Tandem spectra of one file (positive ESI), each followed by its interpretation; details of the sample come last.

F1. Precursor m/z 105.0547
69.0341|100 (C4H5O+)
95.0495|61
87.0445|37 (C4H7O2+)
60.0451|20
57.0343|16 (C3H5O+)
77.0391|13
75.0446|12 (C3H7O2+)
59.0498|10 (C3H7O+)
61.0291|4
60.0814|3
56.9656|3
88.0399|3
96.9445|2
84.0156|2
What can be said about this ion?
Likely formula C4H8O3 ([M+H]+, ion C4H9O3+). Estimated probability 0.96. It comes off at 2.2 min.

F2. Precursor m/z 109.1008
67.0548|100 (C5H7+)
109.1012|83 (C8H13+ (precursor))
81.0339|62
81.0703|46 (C6H9+)
72.9377|43
79.0547|17 (C6H7+)
90.9481|10
53.0393|7 (C4H5+)
87.0041|5
Identity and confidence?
The ion is C8H13+. Another ion of the same compound would help confirm this. Estimated probability 0.98. It comes off at 2.2 min.

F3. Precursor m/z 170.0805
152.0704|100 (C8H10NO2+)
69.0341|68 (C4H5O+)
99.0444|52 (C5H7O2+)
135.0651|34
117.0547|32 (C5H9O3+)
57.0342|28 (C3H5O+)
124.0757|25 (C7H10NO+)
93.0702|22 (C7H9+)
107.0857|16
69.0705|12 (C5H9+)
153.0750|11
170.0809|10 (C8H12NO3+ (precursor))
71.0497|10 (C4H7O+)
133.1009|9
Identity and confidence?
Likely formula C8H11NO3 ([M+H]+, ion C8H12NO3+). Estimated probability 0.76. It comes off at 2.2 min.

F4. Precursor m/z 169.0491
69.0340|100 (C4H5O+)
99.0442|63 (C5H7O2+)
117.0546|41
57.0342|39 (C3H5O+)
135.0648|37
69.0705|25 (C5H9+)
100.0474|15
71.0496|14 (C4H7O+)
70.0373|14
107.0858|13
153.0753|13
93.0702|12
136.0682|11
71.0134|10 (C3H3O2+)
Best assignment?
The ion is C8H9O4+. Estimated probability 0.95. It comes off at 2.1 min.

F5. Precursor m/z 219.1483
105.0336|100 (C7H5O+)
154.9413|48
219.1492|34 (C13H19N2O+ (precursor))
172.9518|27
136.9312|15
60.0451|7 (C2H6NO+)
156.0644|7
167.0340|6
120.9662|6
132.1020|5
162.0921|5 (C10H12NO+)
106.0373|5
69.0703|4 (C5H9+)
173.1292|4
Which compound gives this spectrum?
Likely formula C13H18N2O ([M+H]+, ion C13H19N2O+). Class: Benzene and substituted derivatives. Estimated probability 0.95. It comes off at 2.2 min.
Ranked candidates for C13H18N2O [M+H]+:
- (3,5-dimethylpiperazin-1-yl)-phenylmethanone, CC1CN(C(=O)c2ccccc2)CC(C)N1 (0.07)
- (2,5-dimethylpiperazin-1-yl)-phenylmethanone, CC1CN(C(=O)c2ccccc2)C(C)CN1 (0.04)
- something else (0.89)

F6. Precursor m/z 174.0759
83.0131|100 (C4H3O2+)
101.0234|79 (C4H5O3+)
128.0703|66
174.0750|18 (C7H12NO4+ (precursor))
139.0026|12
114.0552|10
115.0390|8 (C5H7O3+)
129.0183|4 (C5H5O4+)
55.0185|4 (C3H3O+)
68.9976|4 (C3HO2+)
70.0657|4
111.0081|4 (C5H3O3+)
97.0286|4
111.0440|3
Annotation?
The ion is C7H12NO4+. Estimated probability 0.99. It comes off at 2.0 min.

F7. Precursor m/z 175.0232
83.0131|100 (C4H3O2+)
101.0234|77 (C4H5O3+)
139.0021|17
128.0702|15
129.0181|10 (C5H5O4+)
111.0077|8 (C5H3O3+)
55.0186|8 (C3H3O+)
88.0395|6
98.9844|5
68.9975|5 (C3HO2+)
134.0449|4
69.0339|2
82.0656|2
97.0284|2
Annotation?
The ion is C6H7O6+. Estimated probability 1.00. It comes off at 2.2 min.

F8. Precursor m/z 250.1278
138.0546|100 (C7H8NO2+)
149.0229|38
126.0548|28 (C6H8NO2+)
161.0959|24
144.0651|22 (C6H10NO3+)
84.0446|19 (C4H6NO+)
136.0618|15
186.0760|15 (C8H12NO4+)
69.0340|15 (C4H5O+)
120.0658|14 (C4H10NO3+)
250.1296|14 (C10H20NO6+ (precursor))
99.0444|13 (C5H7O2+)
117.0547|11 (C5H9O3+)
168.0658|10 (C8H10NO3+)
Annotation?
Likely formula C10H19NO6 ([M+H]+, ion C10H20NO6+). Class: Organooxygen compounds. Estimated probability 0.94. It comes off at 2.0 min.

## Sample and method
The study covers: Bacteria, Fungi
Mass spectrometer: Q Exactive Plus
Setting: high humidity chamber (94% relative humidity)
Material: building material coupon swab
Data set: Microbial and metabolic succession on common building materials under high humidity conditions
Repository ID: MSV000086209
